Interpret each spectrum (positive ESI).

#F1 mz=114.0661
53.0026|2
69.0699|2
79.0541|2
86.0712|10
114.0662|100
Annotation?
C4H8N3O+; most likely C4H7N3O as [M+H]+. No structure assigned. It comes off at 75 s.
Structure candidates for C4H7N3O [M+H]+, most likely first: Creatinine, CN1CC(=O)NC1=N (27%); none of these (73%)
Assigned peaks: 114.0662 = C4H8N3O+ precursor; 86.0712 = C3H8N3+; 53.0026 = C3HO+

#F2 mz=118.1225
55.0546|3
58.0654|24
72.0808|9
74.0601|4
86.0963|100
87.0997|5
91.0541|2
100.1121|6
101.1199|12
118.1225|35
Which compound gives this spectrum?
Composition C6H16NO+; not identified further. It comes off at 111 s.
Structure candidates for C6H15NO [M+H]+, most likely first: N,N-diethylethanamine oxide, CC[N+]([O-])(CC)CC (11%); none of these (89%)
Assigned peaks: 118.1225 = C6H16NO+ precursor; 100.1121 = C6H14N+; 86.0963 = C5H12N+; 74.0601 = C3H8NO+; 72.0808 = C4H10N+; 58.0654 = C3H8N+

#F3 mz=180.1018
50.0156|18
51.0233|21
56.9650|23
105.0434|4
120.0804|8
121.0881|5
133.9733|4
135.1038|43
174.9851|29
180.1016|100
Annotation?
Composition C10H14NO2+; not identified further. It comes off at 116 s.
Structure candidates for C10H14NO2 [M]+, most likely first: 2-(2,4,6-trimethylpyridin-1-ium-1-yl)acetic acid, Cc1cc(C)[n+](CC(=O)O)c(C)c1 (39%); none of these (61%)
Assigned peaks: 180.1016 = C10H14NO2+ precursor; 135.1038 = C9H13N+•; 121.0881 = C8H11N+•; 120.0804 = C8H10N+; 51.0233 = C4H3+; 50.0156 = C4H2+•

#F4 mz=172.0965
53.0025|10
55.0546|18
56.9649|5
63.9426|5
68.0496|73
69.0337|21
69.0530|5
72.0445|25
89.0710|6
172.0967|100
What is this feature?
Composition C8H14NO3+; not identified further. It comes off at 130 s.
Assigned peaks: 172.0967 = C8H14NO3+ precursor; 72.0445 = C3H6NO+; 69.0337 = C4H5O+; 68.0496 = C4H6N+; 55.0546 = C4H7+; 53.0025 = C3HO+

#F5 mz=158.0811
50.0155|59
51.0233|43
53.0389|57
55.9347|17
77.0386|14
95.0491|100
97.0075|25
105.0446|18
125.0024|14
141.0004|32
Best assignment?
Composition C7H12NO3+; not identified further. It comes off at 165 s.
Assigned peaks: 95.0491 = C6H7O+; 77.0386 = C6H5+; 53.0389 = C4H5+; 51.0233 = C4H3+; 50.0155 = C4H2+•

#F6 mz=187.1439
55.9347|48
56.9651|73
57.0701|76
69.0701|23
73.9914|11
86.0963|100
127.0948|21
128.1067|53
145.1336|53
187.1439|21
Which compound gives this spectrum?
C9H19N2O2+; most likely C9H18N2O2 as [M+H]+. No structure assigned. It comes off at 246 s.
Structure candidates for C9H18N2O2 [M+H]+, most likely first: N-(5-acetamidopentyl)acetamide, CC(=O)NCCCCCNC(C)=O (33%); none of these (67%)
Assigned peaks: 187.1439 = C9H19N2O2+ precursor; 145.1336 = C7H17N2O+; 128.1067 = C7H14NO+; 86.0963 = C5H12N+; 69.0701 = C5H9+; 57.0701 = C4H9+

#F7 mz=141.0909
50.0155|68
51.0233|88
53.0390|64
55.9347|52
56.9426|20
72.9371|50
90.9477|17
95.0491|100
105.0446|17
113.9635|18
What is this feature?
Composition C8H13O2+; not identified further. It comes off at 260 s.
Assigned peaks: 95.0491 = C6H7O+; 53.0390 = C4H5+; 51.0233 = C4H3+; 50.0155 = C4H2+•

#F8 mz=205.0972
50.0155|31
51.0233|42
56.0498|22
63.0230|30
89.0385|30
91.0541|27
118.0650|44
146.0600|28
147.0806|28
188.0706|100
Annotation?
Composition C11H13N2O2+; not identified further. It comes off at 267 s.
Assigned peaks: 188.0706 = C11H10NO2+; 147.0806 = C10H11O+; 146.0600 = C9H8NO+; 118.0650 = C8H8N+; 91.0541 = C7H7+; 89.0385 = C7H5+; 63.0230 = C5H3+; 56.0498 = C3H6N+; 51.0233 = C4H3+; 50.0155 = C4H2+•

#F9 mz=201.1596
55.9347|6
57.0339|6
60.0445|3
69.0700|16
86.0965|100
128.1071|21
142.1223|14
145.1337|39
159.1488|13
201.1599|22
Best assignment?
Level 2: C10H20N2O2 | [M+H]+ | CCC(=O)NCCCCCNC(C)=O. It comes off at 283 s.
Assigned peaks: 201.1599 = C10H21N2O2+ precursor; 159.1488 = C8H19N2O+; 145.1337 = C7H17N2O+ (*NCCCCCNC(C)=O); 142.1223 = C8H16NO+ (*CCCCCNC(=O)CC); 128.1071 = C7H14NO+; 86.0965 = C5H12N+; 69.0700 = C5H9+; 60.0445 = C2H6NO+; 57.0339 = C3H5O+

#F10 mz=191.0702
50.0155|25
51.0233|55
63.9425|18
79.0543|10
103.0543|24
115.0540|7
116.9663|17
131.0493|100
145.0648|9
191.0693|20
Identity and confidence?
Composition C11H11O3+; not identified further. It comes off at 391 s.
Assigned peaks: 191.0693 = C11H11O3+ precursor; 145.0648 = C10H9O+; 131.0493 = C9H7O+; 115.0540 = C9H7+; 103.0543 = C8H7+; 79.0543 = C6H7+; 51.0233 = C4H3+; 50.0155 = C4H2+•

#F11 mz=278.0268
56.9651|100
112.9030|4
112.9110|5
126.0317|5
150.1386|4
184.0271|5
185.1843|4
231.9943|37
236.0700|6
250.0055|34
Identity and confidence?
No annotation. It comes off at 405 s.

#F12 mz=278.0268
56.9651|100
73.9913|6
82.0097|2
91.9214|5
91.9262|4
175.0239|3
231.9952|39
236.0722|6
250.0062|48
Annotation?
Unassigned. It comes off at 428 s.

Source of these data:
Organism: Homo sapiens
MS platform: Q Exactive
Material: plasma
Clinical group: first episode psychosis
Dataset: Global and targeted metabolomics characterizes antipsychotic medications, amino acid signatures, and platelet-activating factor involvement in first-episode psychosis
